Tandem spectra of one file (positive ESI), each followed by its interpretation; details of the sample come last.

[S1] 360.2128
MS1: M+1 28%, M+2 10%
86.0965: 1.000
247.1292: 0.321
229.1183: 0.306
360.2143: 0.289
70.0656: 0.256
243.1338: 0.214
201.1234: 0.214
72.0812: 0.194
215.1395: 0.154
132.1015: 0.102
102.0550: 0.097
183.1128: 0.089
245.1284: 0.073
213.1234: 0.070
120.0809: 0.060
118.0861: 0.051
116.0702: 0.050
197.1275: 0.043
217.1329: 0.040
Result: C16H30N3O6+; most likely C16H29N3O6 as [M+H]+. No structure assigned. Estimated probability 0.98. Retention time: 352 s. Energy setting: 30.
Ranked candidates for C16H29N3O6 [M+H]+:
- Ile-Glu-Val, CCC(C)C(N)C(=O)NC(CCC(=O)O)C(=O)NC(C(=O)O)C(C)C, p=43%
- Leu-Glu-Val, CC(C)CC(N)C(=O)NC(CCC(=O)O)C(=O)NC(C(=O)O)C(C)C, p=9%
- something else, p=48%
Annotated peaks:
- 70.0656 C4H8N+
- 72.0812 C4H10N+
- 86.0965 C5H12N+
- 102.0550 C4H8NO2+
- 116.0702 C5H10NO2+
- 118.0861 C5H12NO2+
- 120.0809 C8H10N+
- 132.1015 C6H14NO2+
- 183.1128 C9H15N2O2+
- 197.1275 C10H17N2O2+
- 201.1234 C9H17N2O3+
- 213.1234 C10H17N2O3+
- 215.1395 C10H19N2O3+
- 217.1329 C13H17N2O+
- 229.1183 C10H17N2O4+
- 243.1338 C11H19N2O4+
- 245.1284 C14H17N2O2+
- 247.1292 C10H19N2O5+
- 360.2143 C16H30N3O6+ precursor

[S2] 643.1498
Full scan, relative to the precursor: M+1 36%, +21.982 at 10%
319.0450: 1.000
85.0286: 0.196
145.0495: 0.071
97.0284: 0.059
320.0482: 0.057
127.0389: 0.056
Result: Myricetin 3,3'-digalactoside, O=c1c(OC2OC(CO)C(O)C(O)C2O)c(-c2cc(O)c(O)c(OC3OC(CO)C(O)C(O)C3O)c2)oc2cc(O)cc(O)c12 or a close isomer (C27H30O18, [M+H]+). Estimated probability 0.91. Retention time: 354 s. Energy setting: 30.
Annotated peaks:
- 85.0286 C4H5O2+
- 97.0284 C5H5O2+
- 127.0389 C6H7O3+
- 145.0495 C6H9O4+
- 319.0450 C15H11O8+

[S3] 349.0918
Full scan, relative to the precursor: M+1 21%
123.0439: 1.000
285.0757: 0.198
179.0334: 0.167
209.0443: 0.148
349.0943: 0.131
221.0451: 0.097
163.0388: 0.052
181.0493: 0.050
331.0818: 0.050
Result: C17H17O8+; most likely C17H16O8 as [M+H]+. No structure assigned. Likely class: Flavonoids. Estimated probability 0.98. Retention time: 355 s. Energy setting: 30.
Ranked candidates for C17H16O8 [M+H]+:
- Dryopteric acid, O=C(O)CC1c2c(O)cc(O)cc2OC(c2ccc(O)c(O)c2)C1O, p=27%
- something else, p=73%
Annotated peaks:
- 123.0439 C7H7O2+
- 163.0388 C9H7O3+
- 179.0334 C9H7O4+
- 181.0493 C9H9O4+
- 209.0443 C10H9O5+
- 221.0451 C11H9O5+
- 285.0757 C16H13O5+ (CH2O2 + H2O lost)
- 331.0818 C17H15O7+ (H2O lost)
- 349.0943 C17H17O8+ precursor

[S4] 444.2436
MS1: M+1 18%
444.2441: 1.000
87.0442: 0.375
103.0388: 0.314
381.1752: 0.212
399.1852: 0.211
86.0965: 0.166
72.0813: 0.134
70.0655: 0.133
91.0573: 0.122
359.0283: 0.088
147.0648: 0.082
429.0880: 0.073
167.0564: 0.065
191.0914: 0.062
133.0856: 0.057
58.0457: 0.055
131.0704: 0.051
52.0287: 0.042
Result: Ion formula probably C18H38NO11+. Estimated probability 0.87. Retention time: 356 s. Energy setting: 30.
Annotated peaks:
- 87.0442 C4H7O2+
- 103.0388 C4H7O3+
- 131.0704 C6H11O3+
- 147.0648 C6H11O4+
- 191.0914 C8H15O5+
- 381.1752 C16H29O10+ (C2H9NO lost)
- 399.1852 C16H31O11+ (C2H7N lost)
- 444.2441 C18H38NO11+ precursor

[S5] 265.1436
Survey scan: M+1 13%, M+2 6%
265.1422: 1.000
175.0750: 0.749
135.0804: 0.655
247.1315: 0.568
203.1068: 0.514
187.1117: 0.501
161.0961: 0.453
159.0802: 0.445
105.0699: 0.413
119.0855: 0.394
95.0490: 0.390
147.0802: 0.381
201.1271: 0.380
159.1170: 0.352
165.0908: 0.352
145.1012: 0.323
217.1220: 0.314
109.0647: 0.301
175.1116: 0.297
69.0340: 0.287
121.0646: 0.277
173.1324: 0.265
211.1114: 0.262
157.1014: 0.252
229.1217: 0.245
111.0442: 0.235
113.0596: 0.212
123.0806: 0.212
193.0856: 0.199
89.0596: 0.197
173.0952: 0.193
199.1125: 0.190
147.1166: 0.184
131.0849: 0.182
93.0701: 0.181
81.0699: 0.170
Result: Ion formula C15H21O4+; adduct and structure open. Estimated probability 1.00. Retention time: 360 s. Energy setting: 30.
Annotated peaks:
- 69.0340 C4H5O+
- 81.0699 C6H9+
- 93.0701 C7H9+
- 95.0490 C6H7O+
- 105.0699 C8H9+
- 109.0647 C7H9O+
- 111.0442 C6H7O2+
- 113.0596 C6H9O2+
- 119.0855 C9H11+
- 121.0646 C8H9O+
- 123.0806 C8H11O+
- 131.0849 C10H11+
- 135.0804 C9H11O+
- 145.1012 C11H13+
- 147.0802 C10H11O+
- 147.1166 C11H15+
- 157.1014 C12H13+
- 159.0802 C11H11O+
- 159.1170 C12H15+
- 161.0961 C11H13O+
- 165.0908 C10H13O2+
- 173.0952 C12H13O+ (C3H8O3 lost)
- 173.1324 C13H17+ (C2H4O4 lost)
- 175.0750 C11H11O2+ (C4H10O2 lost)
- 175.1116 C12H15O+ (C3H6O3 lost)
- 187.1117 C13H15O+ (C2H6O3 lost)
- 193.0856 C11H13O3+ (C4H8O lost)
- 199.1125 C14H15O+ (CH6O3 lost)
- 201.1271 C14H17O+ (CH2O2 + H2O lost)
- 203.1068 C13H15O2+ (C2H6O2 lost)
- 211.1114 C15H15O+ (3 H2O lost)
- 217.1220 C14H17O2+ (CH4O2 lost)
- 229.1217 C15H17O2+ (2 H2O lost)
- 265.1422 C15H21O4+ precursor

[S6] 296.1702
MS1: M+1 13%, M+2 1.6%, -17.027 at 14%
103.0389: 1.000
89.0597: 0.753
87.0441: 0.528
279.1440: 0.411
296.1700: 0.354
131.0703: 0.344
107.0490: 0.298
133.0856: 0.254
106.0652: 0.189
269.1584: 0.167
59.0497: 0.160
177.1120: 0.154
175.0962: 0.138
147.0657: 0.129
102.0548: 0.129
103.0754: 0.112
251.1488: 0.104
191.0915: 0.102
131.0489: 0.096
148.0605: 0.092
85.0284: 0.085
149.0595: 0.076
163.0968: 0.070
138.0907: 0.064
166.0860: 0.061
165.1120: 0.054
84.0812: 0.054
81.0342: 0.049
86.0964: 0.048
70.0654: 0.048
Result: Ion formula C12H26NO7+; adduct and structure open. Estimated probability 0.91. Retention time: 366 s. Energy setting: 30.
Annotated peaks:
- 59.0497 C3H7O+
- 81.0342 C5H5O+
- 85.0284 C4H5O2+
- 87.0441 C4H7O2+
- 89.0597 C4H9O2+
- 103.0389 C4H7O3+
- 103.0754 C5H11O2+
- 107.0490 C7H7O+
- 131.0489 C9H7O+
- 131.0703 C6H11O3+
- 147.0657 C6H11O4+
- 149.0595 C9H9O2+
- 163.0968 C7H15O4+
- 165.1120 C7H17O4+
- 166.0860 C9H12NO2+
- 175.0962 C8H15O4+
- 177.1120 C8H17O4+
- 191.0915 C8H15O5+
- 251.1488 C11H23O6+ (CH3NO lost)
- 269.1584 C11H25O7+ (HCN lost)
- 279.1440 C12H23O7+ (NH3 lost)
- 296.1700 C12H26NO7+ precursor

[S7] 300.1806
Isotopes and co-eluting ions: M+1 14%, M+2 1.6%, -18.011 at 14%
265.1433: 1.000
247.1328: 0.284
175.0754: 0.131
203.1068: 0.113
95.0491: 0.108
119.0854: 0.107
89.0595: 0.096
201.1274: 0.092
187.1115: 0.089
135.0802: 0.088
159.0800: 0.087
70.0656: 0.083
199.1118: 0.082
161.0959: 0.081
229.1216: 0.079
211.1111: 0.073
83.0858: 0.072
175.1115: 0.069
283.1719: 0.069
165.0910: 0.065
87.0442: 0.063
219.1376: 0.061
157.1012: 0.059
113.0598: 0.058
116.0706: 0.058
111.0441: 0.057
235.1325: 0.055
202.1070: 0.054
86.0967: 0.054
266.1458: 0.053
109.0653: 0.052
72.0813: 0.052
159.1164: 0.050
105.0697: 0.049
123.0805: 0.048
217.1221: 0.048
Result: C15H26NO5+; most likely C15H22O5 as [M+NH4]+. No structure assigned. Estimated probability 0.96. Retention time: 366 s. Energy setting: 30.
Annotated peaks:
- 83.0858 C6H11+
- 87.0442 C4H7O2+
- 89.0595 C4H9O2+
- 95.0491 C6H7O+
- 105.0697 C8H9+
- 109.0653 C7H9O+
- 111.0441 C6H7O2+
- 113.0598 C6H9O2+
- 119.0854 C9H11+
- 123.0805 C8H11O+
- 135.0802 C9H11O+
- 157.1012 C12H13+
- 159.0800 C11H11O+
- 159.1164 C12H15+
- 161.0959 C11H13O+
- 165.0910 C10H13O2+
- 175.1115 C12H15O+
- 187.1115 C13H15O+
- 199.1118 C14H15O+
- 201.1274 C14H17O+ (CH9NO4 lost)
- 202.1070 C9H16NO4+ (C6H10O lost)
- 203.1068 C13H15O2+ (C2H11NO3 lost)
- 211.1111 C15H15O+ (H11NO4 lost)
- 217.1221 C14H17O2+ (CH9NO3 lost)
- 219.1376 C14H19O2+ (CH7NO3 lost)
- 229.1216 C15H17O2+ (H9NO3 lost)
- 235.1325 C14H19O3+ (CH7NO2 lost)
- 247.1328 C15H19O3+ (2 H2O + NH3 lost)
- 265.1433 C15H21O4+ (H2O + NH3 lost)

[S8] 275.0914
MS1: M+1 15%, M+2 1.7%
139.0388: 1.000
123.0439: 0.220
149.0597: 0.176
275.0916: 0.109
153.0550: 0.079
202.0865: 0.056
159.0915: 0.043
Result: C15H15O5+; most likely C15H14O5 as [M+H]+. No structure assigned. Estimated probability 0.91. Retention time: 367 s. Energy setting: 30.
Ranked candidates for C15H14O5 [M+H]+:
- Luteoliflavan, Oc1cc(O)c2c(c1)OC(c1ccc(O)c(O)c1)CC2, p=11%
- Afzelechin, Oc1ccc(C2Oc3cc(O)cc(O)c3CC2O)cc1, p=3%
- something else, p=86%
Annotated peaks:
- 123.0439 C7H7O2+
- 139.0388 C7H7O3+
- 149.0597 C9H9O2+
- 153.0550 C8H9O3+
- 275.0916 C15H15O5+ precursor

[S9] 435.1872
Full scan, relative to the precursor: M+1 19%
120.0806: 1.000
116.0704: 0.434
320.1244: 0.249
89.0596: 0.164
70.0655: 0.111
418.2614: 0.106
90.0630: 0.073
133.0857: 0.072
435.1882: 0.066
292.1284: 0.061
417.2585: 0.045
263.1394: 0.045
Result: C20H27N4O7+; most likely C20H26N4O7 as [M+H]+. No structure assigned. Estimated probability 0.94. Retention time: 368 s. Energy setting: 30.
Ranked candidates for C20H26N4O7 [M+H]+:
- NC(CC(=O)O)C(=O)NCC(=O)NC(Cc1ccccc1)C(=O)N1CCCC1C(=O)O (in silico), p=18%
- something else, p=82%
Annotated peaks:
- 70.0655 C4H8N+
- 89.0596 C4H9O2+
- 116.0704 C5H10NO2+
- 120.0806 C8H10N+
- 263.1394 C14H19N2O3+
- 292.1284 C14H18N3O4+
- 320.1244 C15H18N3O5+
- 435.1882 C20H27N4O7+ precursor

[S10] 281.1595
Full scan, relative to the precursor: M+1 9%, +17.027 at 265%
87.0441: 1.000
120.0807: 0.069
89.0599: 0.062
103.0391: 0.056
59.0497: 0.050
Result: C12H25O7+; most likely C12H24O7 as [M+H]+. No structure assigned. Estimated probability 0.97. Retention time: 368 s. Energy setting: 30.
Ranked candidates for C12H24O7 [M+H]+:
- CC(=O)OCCOCCOCCOCCOCCO (in silico), p=20%
- something else, p=80%
Annotated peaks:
- 59.0497 C3H7O+
- 87.0441 C4H7O2+
- 89.0599 C4H9O2+
- 103.0391 C4H7O3+

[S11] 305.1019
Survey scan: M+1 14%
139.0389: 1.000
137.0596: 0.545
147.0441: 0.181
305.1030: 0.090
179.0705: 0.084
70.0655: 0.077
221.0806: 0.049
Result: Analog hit: 3`,4,4`,5,7-Pentahydroxyflavan | Oc1cc(O)c2c(c1)OC(c1ccc(O)c(O)c1)CC2O | [M+H]+ | delta +14.0157 | +CH2. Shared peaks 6, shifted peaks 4. That gives C16H16O6 ([M+H]+). Reads as one more CH2 (methylated form or homolog). The scaffold is a hypothesis. Retention time: 369 s. Energy setting: 30.
Annotated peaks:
- 137.0596 C8H9O2+
- 139.0389 C7H7O3+
- 147.0441 C9H7O2+
- 179.0705 C10H11O3+
- 221.0806 C12H13O4+ (C4H4O2 lost)
- 305.1030 C16H17O6+ precursor

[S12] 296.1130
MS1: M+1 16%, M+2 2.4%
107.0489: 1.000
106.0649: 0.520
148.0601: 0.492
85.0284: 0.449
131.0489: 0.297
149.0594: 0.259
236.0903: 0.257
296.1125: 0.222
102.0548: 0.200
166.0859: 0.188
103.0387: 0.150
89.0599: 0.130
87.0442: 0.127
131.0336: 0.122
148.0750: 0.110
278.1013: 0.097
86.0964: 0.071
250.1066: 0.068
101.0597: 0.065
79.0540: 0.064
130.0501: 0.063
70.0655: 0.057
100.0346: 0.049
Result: C14H18NO6+; most likely C14H17NO6 as [M+H]+. No structure assigned. Estimated probability 0.88. Retention time: 370 s. Energy setting: 30.
Annotated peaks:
- 70.0655 C4H8N+
- 79.0540 C6H7+
- 85.0284 C4H5O2+
- 86.0964 C5H12N+
- 87.0442 C4H7O2+
- 89.0599 C4H9O2+
- 101.0597 C5H9O2+
- 102.0548 C4H8NO2+
- 103.0387 C4H7O3+
- 106.0649 C7H8N+
- 107.0489 C7H7O+
- 130.0501 C5H8NO3+
- 131.0336 C5H7O4+
- 131.0489 C9H7O+
- 148.0601 C5H10NO4+
- 148.0750 C9H10NO+
- 149.0594 C9H9O2+
- 166.0859 C9H12NO2+
- 250.1066 C13H16NO4+ (CH2O2 lost)
- 278.1013 C14H16NO5+ (H2O lost)
- 296.1125 C14H18NO6+ precursor

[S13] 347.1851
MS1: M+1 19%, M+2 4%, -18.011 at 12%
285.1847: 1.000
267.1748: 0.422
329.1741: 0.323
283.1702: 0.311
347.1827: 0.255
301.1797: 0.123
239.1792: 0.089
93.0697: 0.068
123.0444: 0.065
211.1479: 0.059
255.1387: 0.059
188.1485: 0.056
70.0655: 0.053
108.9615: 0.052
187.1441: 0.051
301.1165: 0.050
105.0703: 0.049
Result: Ion formula C20H27O5+; adduct and structure open. Estimated probability 1.00. Retention time: 371 s. Energy setting: 30.
Annotated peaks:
- 93.0697 C7H9+
- 105.0703 C8H9+
- 123.0444 C7H7O2+
- 211.1479 C16H19+
- 239.1792 C18H23+
- 255.1387 C17H19O2+ (C3H8O3 lost)
- 267.1748 C19H23O+ (CH4O4 lost)
- 285.1847 C19H25O2+ (CH2O3 lost)
- 301.1797 C19H25O3+ (CH2O2 lost)
- 329.1741 C20H25O4+ (H2O lost)
- 347.1827 C20H27O5+ precursor

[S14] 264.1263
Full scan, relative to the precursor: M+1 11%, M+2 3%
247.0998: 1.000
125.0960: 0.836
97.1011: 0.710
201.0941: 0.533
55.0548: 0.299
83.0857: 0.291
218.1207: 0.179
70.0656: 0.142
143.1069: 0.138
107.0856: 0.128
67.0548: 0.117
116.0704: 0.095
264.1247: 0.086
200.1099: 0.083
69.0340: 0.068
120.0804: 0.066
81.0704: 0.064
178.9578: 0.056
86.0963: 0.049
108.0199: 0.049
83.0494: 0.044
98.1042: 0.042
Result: C11H22NO4S+; most likely C11H21NO4S as [M+H]+. No structure assigned. Likely class: Carboxylic acids and derivatives. Estimated probability 0.99. Retention time: 373 s. Energy setting: 30.
Ranked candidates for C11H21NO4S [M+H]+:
- 8-(2-amino-2-carboxyethyl)sulfanyloctanoic acid, NC(CSCCCCCCCC(=O)O)C(=O)O, p=28%
- CCCCCC(CC(=O)O)SCC(N)C(=O)O (in silico), p=5%
- something else, p=67%
Annotated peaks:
- 55.0548 C4H7+
- 67.0548 C5H7+
- 69.0340 C4H5O+
- 70.0656 C4H8N+
- 81.0704 C6H9+
- 83.0494 C5H7O+
- 83.0857 C6H11+
- 86.0963 C5H12N+
- 97.1011 C7H13+
- 107.0856 C8H11+
- 116.0704 C5H10NO2+
- 120.0804 C8H10N+
- 125.0960 C8H13O+
- 143.1069 C8H15O2+
- 200.1099 C10H18NOS+ (CH2O2 + H2O lost)
- 201.0941 C10H17O2S+ (CH5NO2 lost)
- 218.1207 C10H20NO2S+ (CH2O2 lost)
- 247.0998 C11H19O4S+ (NH3 lost)
- 264.1247 C11H22NO4S+ precursor

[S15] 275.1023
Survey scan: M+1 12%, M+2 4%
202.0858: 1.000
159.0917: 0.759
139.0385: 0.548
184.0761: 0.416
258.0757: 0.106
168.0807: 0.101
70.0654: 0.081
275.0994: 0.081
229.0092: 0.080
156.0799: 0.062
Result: Formula C14H14N2O4 ([M+H]+), rings plus double bonds: 9. No structure assigned. Retention time: 373 s. Energy setting: 30.
Annotated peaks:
- 70.0654 C4H8N+
- 139.0385 C7H7O3+
- 156.0799 C11H10N+
- 159.0917 C10H11N2+
- 168.0807 C12H10N+
- 184.0761 C12H10NO+ (C2H5NO3 lost)
- 202.0858 C12H12NO2+ (C2H3NO2 lost)
- 258.0757 C14H12NO4+ (NH3 lost)
- 275.0994 C14H15N2O4+ precursor

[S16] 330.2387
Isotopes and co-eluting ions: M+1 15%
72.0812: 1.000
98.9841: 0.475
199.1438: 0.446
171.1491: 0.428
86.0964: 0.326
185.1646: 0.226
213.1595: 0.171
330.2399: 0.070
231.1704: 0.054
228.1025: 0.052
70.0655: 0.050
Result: C16H32N3O4+; most likely C16H31N3O4 as [M+H]+. No structure assigned. Estimated probability 0.98. Retention time: 375 s. Energy setting: 30.
Ranked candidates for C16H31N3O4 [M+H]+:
- Val-Val-Ile, CCC(C)C(NC(=O)C(NC(=O)C(N)C(C)C)C(C)C)C(=O)O, p=6%
- Val-Val-Leu, CC(C)CC(NC(=O)C(NC(=O)C(N)C(C)C)C(C)C)C(=O)O, p=4%
- something else, p=90%
Annotated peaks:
- 70.0655 C4H8N+
- 72.0812 C4H10N+
- 86.0964 C5H12N+
- 171.1491 C9H19N2O+
- 185.1646 C10H21N2O+
- 199.1438 C10H19N2O2+
- 213.1595 C11H21N2O2+
- 231.1704 C11H23N2O3+ (C5H9NO lost)
- 330.2399 C16H32N3O4+ precursor

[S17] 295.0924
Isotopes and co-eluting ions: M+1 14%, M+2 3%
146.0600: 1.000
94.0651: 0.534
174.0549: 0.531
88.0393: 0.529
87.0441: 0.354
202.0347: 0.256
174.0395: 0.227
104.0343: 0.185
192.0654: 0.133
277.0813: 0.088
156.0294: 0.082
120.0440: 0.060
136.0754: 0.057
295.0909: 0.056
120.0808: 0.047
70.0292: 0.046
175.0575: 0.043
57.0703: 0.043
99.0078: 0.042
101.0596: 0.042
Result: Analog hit: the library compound | CC(=O)NC(CC(=O)c1ccccc1N)C(=O)O | [M+H]+ | delta +43.9898 | +CO2. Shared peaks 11, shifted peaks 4. So [M+H]+ of C13H14N2O6. Reads as a carboxyl group added. Treat the relationship as a lead only. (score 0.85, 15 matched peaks). Retention time: 378 s. Energy setting: 30.
Annotated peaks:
- 70.0292 C3H4NO+
- 88.0393 C3H6NO2+
- 94.0651 C6H8N+
- 99.0078 C4H3O3+
- 104.0343 C3H6NO3+
- 120.0440 C7H6NO+
- 136.0754 C8H10NO+
- 146.0600 C9H8NO+
- 174.0395 C6H8NO5+
- 174.0549 C10H8NO2+
- 192.0654 C10H10NO3+
- 202.0347 C7H8NO6+ (C6H7N lost)
- 277.0813 C13H13N2O5+ (H2O lost)
- 295.0909 C13H15N2O6+ precursor

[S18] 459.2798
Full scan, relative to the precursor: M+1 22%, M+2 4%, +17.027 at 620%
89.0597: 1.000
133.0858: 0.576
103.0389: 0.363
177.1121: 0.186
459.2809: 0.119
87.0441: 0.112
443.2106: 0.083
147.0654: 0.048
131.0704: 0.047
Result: Ion formula C20H43O11+; adduct and structure open. Likely class: Organooxygen compounds. Estimated probability 0.98. Retention time: 383 s. Energy setting: 30.
Annotated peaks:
- 87.0441 C4H7O2+
- 89.0597 C4H9O2+
- 103.0389 C4H7O3+
- 131.0704 C6H11O3+
- 147.0654 C6H11O4+
- 177.1121 C8H17O4+
- 459.2809 C20H43O11+ precursor

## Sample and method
Instrument: Thermo Scientific Q Exactive Plus
Repository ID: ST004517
